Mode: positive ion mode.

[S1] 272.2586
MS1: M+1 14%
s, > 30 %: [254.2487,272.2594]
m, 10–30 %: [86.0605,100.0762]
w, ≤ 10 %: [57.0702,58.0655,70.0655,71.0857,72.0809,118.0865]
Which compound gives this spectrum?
Ion C16H34NO2+, likely [M+H]+ of C16H33NO2; structure open. (p = 0.80). Retention 565 s. CE 35.
Annotated peaks: 57.0702 = C4H9+; 58.0655 = C3H8N+; 70.0655 = C4H8N+; 86.0605 = C4H8NO+; 100.0762 = C5H10NO+; 254.2487 = C16H32NO+ loss of H2O; 272.2594 = C16H34NO2+ (precursor)
Structure candidates for C16H33NO2 [M+H]+, most likely first: 0.11 CCCCCCCCCCCCN1CCOC(O)C1 (in silico); 0.89 none of these

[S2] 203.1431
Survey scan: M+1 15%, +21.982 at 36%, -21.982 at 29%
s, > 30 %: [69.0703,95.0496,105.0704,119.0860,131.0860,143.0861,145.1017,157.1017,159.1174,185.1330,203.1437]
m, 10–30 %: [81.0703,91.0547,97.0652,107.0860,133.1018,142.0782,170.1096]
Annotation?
The ion is C14H19O+. (p = 1.00). Retention 597 s. CE 35.
Annotated peaks: 69.0703 = C5H9+; 81.0703 = C6H9+; 91.0547 = C7H7+; 95.0496 = C6H7O+; 97.0652 = C6H9O+; 105.0704 = C8H9+ loss of C6H10O; 107.0860 = C8H11+ loss of C6H8O; 119.0860 = C9H11+ loss of C5H8O; 131.0860 = C10H11+ loss of C4H8O; 133.1018 = C10H13+ loss of C4H6O; 142.0782 = C11H10+•; 143.0861 = C11H11+ loss of C3H8O; 145.1017 = C11H13+ loss of C3H6O; 157.1017 = C12H13+ loss of C2H6O; 159.1174 = C12H15+ loss of C2H4O; 170.1096 = C13H14+•; 185.1330 = C14H17+ loss of H2O; 203.1437 = C14H19O+ (precursor)

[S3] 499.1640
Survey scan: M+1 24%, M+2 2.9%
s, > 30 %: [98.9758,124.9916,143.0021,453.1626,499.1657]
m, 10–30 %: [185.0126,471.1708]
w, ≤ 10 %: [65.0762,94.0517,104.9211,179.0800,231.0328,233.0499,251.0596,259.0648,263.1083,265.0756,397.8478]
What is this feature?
Unknown. Retention 584 s. CE 35.

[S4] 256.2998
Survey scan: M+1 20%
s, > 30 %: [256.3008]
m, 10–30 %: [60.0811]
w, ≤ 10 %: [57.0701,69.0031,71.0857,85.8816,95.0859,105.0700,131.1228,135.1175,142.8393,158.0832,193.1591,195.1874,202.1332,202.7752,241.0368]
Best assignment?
The ion is C17H38N+. Class: Organonitrogen compounds. (p = 0.99). Retention 589 s. CE 35.
Annotated peaks: 57.0701 = C4H9+; 60.0811 = C3H10N+; 71.0857 = C5H11+; 256.3008 = C17H38N+ (precursor)

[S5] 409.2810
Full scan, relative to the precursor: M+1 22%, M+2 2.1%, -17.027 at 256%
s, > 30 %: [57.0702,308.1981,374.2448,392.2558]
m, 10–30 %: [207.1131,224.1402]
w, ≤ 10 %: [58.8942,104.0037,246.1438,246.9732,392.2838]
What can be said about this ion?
Best ion formula, uncertain: C21H37N4O4+. (p = 0.89). Retention 592 s. CE 35.
Annotated peaks: 57.0702 = C4H9+; 207.1131 = C11H15N2O2+; 224.1402 = C11H18N3O2+; 308.1981 = C16H26N3O3+; 374.2448 = C21H32N3O3+ loss of H2O + NH3; 392.2558 = C21H34N3O4+ loss of NH3

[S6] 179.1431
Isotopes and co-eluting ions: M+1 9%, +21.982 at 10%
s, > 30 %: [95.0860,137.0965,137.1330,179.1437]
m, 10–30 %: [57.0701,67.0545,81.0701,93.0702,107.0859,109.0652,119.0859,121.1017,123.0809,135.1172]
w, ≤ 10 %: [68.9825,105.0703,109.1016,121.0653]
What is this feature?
Ion C12H19O+, likely [M+H]+ of C12H18O; structure open. (p = 0.74). Retention 591 s. CE 35.
Annotated peaks: 57.0701 = C4H9+; 67.0545 = C5H7+; 81.0701 = C6H9+ loss of C6H10O; 93.0702 = C7H9+ loss of C5H10O; 95.0860 = C7H11+ loss of C5H8O; 105.0703 = C8H9+ loss of C4H10O; 107.0859 = C8H11+ loss of C4H8O; 109.0652 = C7H9O+ loss of C5H10; 109.1016 = C8H13+ loss of C4H6O; 119.0859 = C9H11+ loss of C3H8O; 121.0653 = C8H9O+ loss of C4H10; 121.1017 = C9H13+ loss of C3H6O; 123.0809 = C8H11O+ loss of C4H8; 135.1172 = C10H15+ loss of C2H4O; 137.0965 = C9H13O+ loss of C3H6; 137.1330 = C10H17+ loss of C2H2O; 179.1437 = C12H19O+ (precursor)

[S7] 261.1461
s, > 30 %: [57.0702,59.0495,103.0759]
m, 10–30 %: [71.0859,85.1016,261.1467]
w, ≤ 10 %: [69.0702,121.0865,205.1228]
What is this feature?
The ion is C14H22NaO3+. This ion alone may not settle the call. (p = 0.92). Retention 598 s. CE 35.
Annotated peaks: 57.0702 = C4H9+; 59.0495 = C3H7O+; 71.0859 = C5H11+; 85.1016 = C6H13+; 103.0759 = C5H11O2+; 261.1467 = C14H22NaO3+ (precursor)

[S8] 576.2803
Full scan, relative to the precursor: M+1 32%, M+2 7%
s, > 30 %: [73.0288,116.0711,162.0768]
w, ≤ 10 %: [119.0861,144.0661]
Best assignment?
Level 4: C30H42NO10+. Retention 581 s. CE 35.
Annotated peaks: 73.0288 = C3H5O2+; 162.0768 = C6H12NO4+

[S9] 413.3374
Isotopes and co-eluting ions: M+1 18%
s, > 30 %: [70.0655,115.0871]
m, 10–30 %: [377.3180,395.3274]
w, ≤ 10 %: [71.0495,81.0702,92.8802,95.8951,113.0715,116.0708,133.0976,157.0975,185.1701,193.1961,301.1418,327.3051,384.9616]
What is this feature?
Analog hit: FA 16:1 amide of ornithine | [M+H]+ | delta +44.0262 | +C2H4O. Likely C23H44N2O4, observed as [M+H]+. The scaffold is a hypothesis. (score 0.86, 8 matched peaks). Retention 602 s. CE 35.
Annotated peaks: 70.0655 = C4H8N+; 71.0495 = C4H7O+; 81.0702 = C6H9+; 115.0871 = C5H11N2O+; 116.0708 = C5H10NO2+; 133.0976 = C5H13N2O2+; 157.0975 = C7H13N2O2+; 377.3180 = C23H41N2O2+ loss of 2 H2O; 395.3274 = C23H43N2O3+ loss of H2O

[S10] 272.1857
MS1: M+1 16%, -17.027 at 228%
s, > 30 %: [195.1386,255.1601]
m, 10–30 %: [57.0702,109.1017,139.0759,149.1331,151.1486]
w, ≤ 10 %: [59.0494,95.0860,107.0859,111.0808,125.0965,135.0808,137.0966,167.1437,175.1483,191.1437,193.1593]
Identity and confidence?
The ion is C14H26NO4+. (p = 1.00). Retention 558 s. CE 35.
Annotated peaks: 57.0702 = C4H9+; 95.0860 = C7H11+; 107.0859 = C8H11+; 109.1017 = C8H13+; 111.0808 = C7H11O+; 135.0808 = C9H11O+; 137.0966 = C9H13O+; 139.0759 = C8H11O2+; 149.1331 = C11H17+; 151.1486 = C11H19+; 167.1437 = C11H19O+; 195.1386 = C12H19O2+ loss of C2H7NO2; 255.1601 = C14H23O4+ loss of NH3

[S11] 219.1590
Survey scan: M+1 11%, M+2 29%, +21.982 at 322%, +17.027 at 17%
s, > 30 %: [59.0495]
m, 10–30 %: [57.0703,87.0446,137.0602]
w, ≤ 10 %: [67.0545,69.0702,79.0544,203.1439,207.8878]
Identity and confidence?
Ion C11H23O4+, likely [M+H]+ of C11H22O4; structure open. (p = 0.99). Retention 573 s. CE 35.
Annotated peaks: 57.0703 = C4H9+; 59.0495 = C3H7O+; 87.0446 = C4H7O2+

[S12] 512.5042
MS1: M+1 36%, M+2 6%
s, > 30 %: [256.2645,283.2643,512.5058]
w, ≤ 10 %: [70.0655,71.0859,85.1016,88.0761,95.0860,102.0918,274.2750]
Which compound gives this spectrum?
The ion is C32H66NO3+. (p = 0.99). Retention 598 s. CE 35.
Annotated peaks: 70.0655 = C4H8N+; 71.0859 = C5H11+; 88.0761 = C4H10NO+; 102.0918 = C5H12NO+; 256.2645 = C16H34NO+; 274.2750 = C16H36NO2+; 283.2643 = C18H35O2+; 512.5058 = C32H66NO3+ (precursor)

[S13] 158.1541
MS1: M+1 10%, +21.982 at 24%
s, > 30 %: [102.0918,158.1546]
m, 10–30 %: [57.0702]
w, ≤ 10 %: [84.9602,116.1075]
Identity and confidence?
Ion C9H20NO+, likely [M+H]+ of C9H19NO; structure open. (p = 0.97). Retention 558 s. CE 35.
Annotated peaks: 57.0702 = C4H9+; 102.0918 = C5H12NO+ loss of C4H8; 158.1546 = C9H20NO+ (precursor)

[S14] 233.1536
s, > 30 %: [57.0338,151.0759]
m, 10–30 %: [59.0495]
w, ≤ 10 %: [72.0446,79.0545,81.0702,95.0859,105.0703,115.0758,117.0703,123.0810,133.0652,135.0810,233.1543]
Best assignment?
The ion is C15H21O2+. (p = 1.00). Retention 587 s. CE 35.
Annotated peaks: 57.0338 = C3H5O+; 59.0495 = C3H7O+; 81.0702 = C6H9+; 133.0652 = C9H9O+; 151.0759 = C9H11O2+ loss of C6H10; 233.1543 = C15H21O2+ (precursor)

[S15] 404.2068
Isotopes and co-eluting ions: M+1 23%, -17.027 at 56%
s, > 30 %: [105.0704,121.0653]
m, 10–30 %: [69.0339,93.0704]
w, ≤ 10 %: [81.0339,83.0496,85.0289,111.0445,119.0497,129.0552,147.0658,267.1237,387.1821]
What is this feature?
Ion C22H30NO6+, likely [M+NH4]+ of C22H26O6; structure open. (p = 0.98). Retention 560 s. CE 35.
Annotated peaks: 69.0339 = C4H5O+; 83.0496 = C5H7O+; 93.0704 = C7H9+; 105.0704 = C8H9+; 121.0653 = C8H9O+; 129.0552 = C6H9O3+; 147.0658 = C6H11O4+
Structure candidates for C22H26O6 [M+NH4]+, most likely first: 0.47 Cc1ccc(C2OC3COC(c4ccc(C)cc4)OC3C(C(O)CO)O2)cc1; 0.09 Cc1ccc(C2OCC(C(O)C(O)C3COC(c4ccc(C)cc4)O3)O2)cc1; 0.04 Cc1ccccc1C1OC2COC(c3ccccc3C)OC2C(C(O)CO)O1; 0.03 Cc1ccc(C2OCC(C3OC(c4ccc(C)cc4)OC3C(O)CO)O2)cc1; 0.37 none of these

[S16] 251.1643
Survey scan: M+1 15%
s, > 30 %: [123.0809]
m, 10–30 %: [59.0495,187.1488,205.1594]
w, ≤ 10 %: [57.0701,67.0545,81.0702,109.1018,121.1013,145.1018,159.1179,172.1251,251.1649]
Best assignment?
The ion is C15H23O3+. (p = 1.00). Retention 600 s. CE 35.
Annotated peaks: 59.0495 = C3H7O+; 109.1018 = C8H13+; 123.0809 = C8H11O+; 145.1018 = C11H13+; 187.1488 = C14H19+ loss of CH2O2 + H2O; 205.1594 = C14H21O+ loss of CH2O2; 251.1649 = C15H23O3+ (precursor)

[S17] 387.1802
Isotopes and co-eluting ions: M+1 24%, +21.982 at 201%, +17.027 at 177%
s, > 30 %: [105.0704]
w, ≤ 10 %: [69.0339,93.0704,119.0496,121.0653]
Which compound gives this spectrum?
The ion is C22H27O6+. (p = 0.99). Retention 560 s. CE 35.
Annotated peaks: 93.0704 = C7H9+; 105.0704 = C8H9+; 121.0653 = C8H9O+

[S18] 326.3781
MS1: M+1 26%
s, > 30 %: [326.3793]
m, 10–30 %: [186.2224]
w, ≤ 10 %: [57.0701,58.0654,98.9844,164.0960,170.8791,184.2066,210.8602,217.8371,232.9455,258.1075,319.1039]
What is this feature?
Didecyl-dimethylammonium, CCCCCCCCCC[N+](C)(C)CCCCCCCCCC or a close isomer (C22H48N, [M]+). Class: Organonitrogen compounds. (p = 0.91). Retention 602 s. CE 35.
Annotated peaks: 57.0701 = C4H9+; 58.0654 = C3H8N+; 184.2066 = C12H26N+; 186.2224 = C12H28N+; 326.3793 = C22H48N+ (precursor)
Structure candidates for C22H48N [M]+, most likely first: 0.91 Didecyl-dimethylammonium, CCCCCCCCCC[N+](C)(C)CCCCCCCCCC; 0.09 none of these

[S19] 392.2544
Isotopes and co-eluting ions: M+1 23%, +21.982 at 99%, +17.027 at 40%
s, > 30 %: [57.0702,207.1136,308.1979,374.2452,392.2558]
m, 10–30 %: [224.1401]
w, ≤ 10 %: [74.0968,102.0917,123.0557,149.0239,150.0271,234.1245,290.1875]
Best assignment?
Best ion formula, uncertain: C21H34N3O4+. (p = 0.75). Retention 590 s. CE 35.
Annotated peaks: 57.0702 = C4H9+; 149.0239 = C8H5O3+; 207.1136 = C11H15N2O2+; 224.1401 = C11H18N3O2+; 290.1875 = C16H24N3O2+; 308.1979 = C16H26N3O3+ loss of C5H8O; 374.2452 = C21H32N3O3+ loss of H2O; 392.2558 = C21H34N3O4+ (precursor)

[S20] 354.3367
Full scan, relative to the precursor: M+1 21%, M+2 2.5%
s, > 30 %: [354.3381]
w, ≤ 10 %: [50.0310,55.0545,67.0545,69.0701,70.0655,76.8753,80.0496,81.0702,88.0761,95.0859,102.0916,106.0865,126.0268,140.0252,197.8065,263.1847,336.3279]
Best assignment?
The ion is C22H44NO2+. (p = 0.99). Retention 603 s. CE 35.
Annotated peaks: 55.0545 = C4H7+; 67.0545 = C5H7+; 69.0701 = C5H9+; 70.0655 = C4H8N+; 80.0496 = C5H6N+; 81.0702 = C6H9+; 88.0761 = C4H10NO+; 95.0859 = C7H11+; 102.0916 = C5H12NO+; 106.0865 = C4H12NO2+; 336.3279 = C22H42NO+ loss of H2O; 354.3381 = C22H44NO2+ (precursor)
Structure candidates for C22H43NO2 [M+H]+, most likely first: 0.32 CCCCCC=CCC=CCCCCCCCCN(CCO)CCO; 0.68 none of these

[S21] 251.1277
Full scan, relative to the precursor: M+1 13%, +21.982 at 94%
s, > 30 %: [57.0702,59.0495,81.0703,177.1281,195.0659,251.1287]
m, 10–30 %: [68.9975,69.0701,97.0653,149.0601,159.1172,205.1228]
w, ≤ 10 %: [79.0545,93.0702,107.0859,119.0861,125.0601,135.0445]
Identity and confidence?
Ion C14H19O4+, likely [M+H]+ of C14H18O4; structure open. (p = 0.96). Retention 573 s. CE 35.
Annotated peaks: 57.0702 = C4H9+; 59.0495 = C3H7O+; 68.9975 = C3HO2+; 69.0701 = C5H9+; 79.0545 = C6H7+; 81.0703 = C6H9+; 93.0702 = C7H9+; 97.0653 = C6H9O+; 107.0859 = C8H11+; 119.0861 = C9H11+; 125.0601 = C7H9O2+; 135.0445 = C8H7O2+; 149.0601 = C9H9O2+; 159.1172 = C12H15+ loss of C2H4O4; 177.1281 = C12H17O+ loss of C2H2O3; 195.0659 = C10H11O4+ loss of C4H8; 205.1228 = C13H17O2+ loss of CH2O2; 251.1287 = C14H19O4+ (precursor)
Structure candidates for C14H18O4 [M+H]+, most likely first: 0.10 3,6-ditert-butylfuro[3,2-b]furan-2,5-dione, CC(C)(C)C1=C2OC(=O)C(C(C)(C)C)=C2OC1=O; 0.07 1,4-ditert-butylfuro[3,4-c]furan-3,6-dione, CC(C)(C)C1=C2C(=O)OC(C(C)(C)C)=C2C(=O)O1; 0.06 C=CC1(C)COC(=O)C12OC(C(C)CC)=CC2=O; 0.77 none of these

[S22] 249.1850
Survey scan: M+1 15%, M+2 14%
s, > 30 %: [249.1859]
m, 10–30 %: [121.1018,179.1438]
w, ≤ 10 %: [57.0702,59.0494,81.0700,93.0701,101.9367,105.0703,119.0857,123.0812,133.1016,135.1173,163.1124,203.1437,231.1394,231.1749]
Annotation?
The ion is C16H25O2+. (p = 0.99). Retention 583 s. CE 35.
Annotated peaks: 57.0702 = C4H9+; 59.0494 = C3H7O+; 81.0700 = C6H9+; 93.0701 = C7H9+; 105.0703 = C8H9+; 119.0857 = C9H11+; 121.1018 = C9H13+; 123.0812 = C8H11O+; 133.1016 = C10H13+; 135.1173 = C10H15+; 163.1124 = C11H15O+ loss of C5H10O; 179.1438 = C12H19O+ loss of C4H6O; 203.1437 = C14H19O+ loss of C2H6O; 231.1749 = C16H23O+ loss of H2O; 249.1859 = C16H25O2+ (precursor)

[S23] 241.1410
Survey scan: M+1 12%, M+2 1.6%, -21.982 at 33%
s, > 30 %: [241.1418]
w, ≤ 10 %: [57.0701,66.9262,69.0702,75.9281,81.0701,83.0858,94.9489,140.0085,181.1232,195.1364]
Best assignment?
Ion C11H22NaO4+, likely [M+Na]+ of C11H22O4; structure open. This ion alone may not settle the call. (p = 0.92). Retention 572 s. CE 35.
Annotated peaks: 57.0701 = C4H9+; 69.0702 = C5H9+; 81.0701 = C6H9+; 83.0858 = C6H11+; 181.1232 = C11H17O2+ loss of H5NaO2; 195.1364 = C10H20NaO2+ loss of CH2O2; 241.1418 = C11H22NaO4+ (precursor)

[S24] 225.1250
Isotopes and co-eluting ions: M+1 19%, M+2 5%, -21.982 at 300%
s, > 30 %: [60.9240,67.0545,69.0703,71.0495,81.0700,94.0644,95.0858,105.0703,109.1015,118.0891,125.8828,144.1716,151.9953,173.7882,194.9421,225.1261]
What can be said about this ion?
The ion is C14H18NaO+. This ion alone may not settle the call. (p = 0.98). Retention 600 s. CE 35.
Annotated peaks: 67.0545 = C5H7+; 69.0703 = C5H9+; 71.0495 = C4H7O+; 81.0700 = C6H9+; 95.0858 = C7H11+; 105.0703 = C8H9+; 109.1015 = C8H13+; 225.1261 = C14H18NaO+ (precursor)

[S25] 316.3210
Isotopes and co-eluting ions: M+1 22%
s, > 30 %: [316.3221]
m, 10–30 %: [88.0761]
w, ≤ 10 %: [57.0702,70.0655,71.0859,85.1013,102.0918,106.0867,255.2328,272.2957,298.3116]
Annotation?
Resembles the [M+H]+ spectrum of Lauryldiethanolamine (CCCCCCCCCCCCN(CCO)CCO, m/z 274.2741); the precursor differs by +C3H6. Likely C19H41NO2, observed as [M+H]+. Likely change: C3H6 more (longer chain). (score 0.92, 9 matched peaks). Retention 595 s. CE 35.
Annotated peaks: 57.0702 = C4H9+; 70.0655 = C4H8N+; 71.0859 = C5H11+; 85.1013 = C6H13+; 88.0761 = C4H10NO+; 102.0918 = C5H12NO+; 106.0867 = C4H12NO2+; 272.2957 = C17H38NO+ loss of C2H4O; 298.3116 = C19H40NO+ loss of H2O; 316.3221 = C19H42NO2+ (precursor)

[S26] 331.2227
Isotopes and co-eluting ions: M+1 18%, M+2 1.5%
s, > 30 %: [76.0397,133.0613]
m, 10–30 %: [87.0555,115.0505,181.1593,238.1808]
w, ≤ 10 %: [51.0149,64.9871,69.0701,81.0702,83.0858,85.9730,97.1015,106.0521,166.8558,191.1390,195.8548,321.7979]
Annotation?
Ion C16H31N2O5+, likely [M+H]+ of C16H30N2O5; structure open. Class: Carboxylic acids and derivatives. (p = 0.96). Retention 557 s. CE 35.
Annotated peaks: 69.0701 = C5H9+; 76.0397 = C2H6NO2+; 81.0702 = C6H9+; 83.0858 = C6H11+; 87.0555 = C3H7N2O+; 115.0505 = C4H7N2O2+; 133.0613 = C4H9N2O3+; 181.1593 = C12H21O+; 238.1808 = C14H24NO2+ loss of C2H7NO3
Structure candidates for C16H30N2O5 [M+H]+, most likely first: 0.20 CCCCCCCCCC(O)CC(=O)NCC(=O)NCC(=O)O (in silico); 0.80 none of these

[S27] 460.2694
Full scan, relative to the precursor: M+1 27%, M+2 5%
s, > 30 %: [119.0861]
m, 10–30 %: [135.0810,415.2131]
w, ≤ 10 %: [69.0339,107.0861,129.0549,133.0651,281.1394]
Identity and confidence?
The ion is best explained as C26H38NO6+. Retention 582 s. CE 35.
Annotated peaks: 69.0339 = C4H5O+; 107.0861 = C8H11+; 119.0861 = C9H11+; 135.0810 = C9H11O+; 415.2131 = C24H31O6+ loss of C2H7N

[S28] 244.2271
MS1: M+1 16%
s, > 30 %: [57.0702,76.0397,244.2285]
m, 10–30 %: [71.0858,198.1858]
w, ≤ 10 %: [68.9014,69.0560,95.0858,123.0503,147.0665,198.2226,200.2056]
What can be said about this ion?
The ion is C14H30NO2+. (p = 1.00). Retention 587 s. CE 35.
Annotated peaks: 57.0702 = C4H9+; 71.0858 = C5H11+; 76.0397 = C2H6NO2+; 95.0858 = C7H11+; 198.1858 = C12H24NO+ loss of C2H6O; 198.2226 = C13H28N+ loss of CH2O2; 244.2285 = C14H30NO2+ (precursor)

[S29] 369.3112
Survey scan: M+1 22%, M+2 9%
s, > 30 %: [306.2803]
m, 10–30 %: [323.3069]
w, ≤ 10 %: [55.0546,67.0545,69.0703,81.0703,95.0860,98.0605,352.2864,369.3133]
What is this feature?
Ion C21H41N2O3+, likely [M+H]+ of C21H40N2O3; structure open. (p = 0.95). Retention 587 s. CE 35.
Annotated peaks: 98.0605 = C5H8NO+; 306.2803 = C20H36NO+ loss of CH5NO2; 323.3069 = C20H39N2O+ loss of CH2O2; 352.2864 = C21H38NO3+ loss of NH3; 369.3133 = C21H41N2O3+ (precursor)

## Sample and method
Source: Vibrio cholerae
MS platform: Thermo Fusion Orbitrap
Method: rp pos
Material: bacterial cells
Strain: N16961 background
Sample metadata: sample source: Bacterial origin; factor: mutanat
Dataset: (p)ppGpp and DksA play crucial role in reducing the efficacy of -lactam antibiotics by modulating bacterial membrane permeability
